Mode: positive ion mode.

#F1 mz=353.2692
79.0551  195 [C6H7+]
81.0700  666 [C6H9+]
83.0865  116 [C6H11+]
91.0552  114 [C7H7+]
93.0699  376 [C7H9+]
95.0855  579 [C7H11+]
97.0659  107
103.0764  131
105.0699  191 [C8H9+]
107.0856  352 [C8H11+]
109.1012  456 [C8H13+]
119.0856  197 [C9H11+]
121.1012  441 [C9H13+]
123.1168  280 [C9H15+]
124.0884  110
125.0974  98
131.0856  249 [C10H11+]
133.1028  157
135.1169  366 [C10H15+]
137.1340  120
145.1010  238 [C11H13+]
147.1168  221 [C11H15+]
149.1325  244 [C11H17+]
159.1190  247
161.1345  134
163.1482  163 [C12H19+]
173.1347  231
187.1508  136
230.1404  462
243.2104  308 [C18H27+]
261.2211  999 [C18H29O+]
262.2242  208
291.1987  104
308.9047  133
335.2646  100
353.2681  261 [precursor]
Call: Composition C21H37O4+; not identified further. Confidence 1.00. Retention 293 s.

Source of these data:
Sample origin: Zea mays
Instrument: Q-Exactive
Preparation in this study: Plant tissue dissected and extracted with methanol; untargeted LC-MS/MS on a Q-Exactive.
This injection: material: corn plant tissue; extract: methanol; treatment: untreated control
Study: Corn-Bacillus Interaction V
Accession: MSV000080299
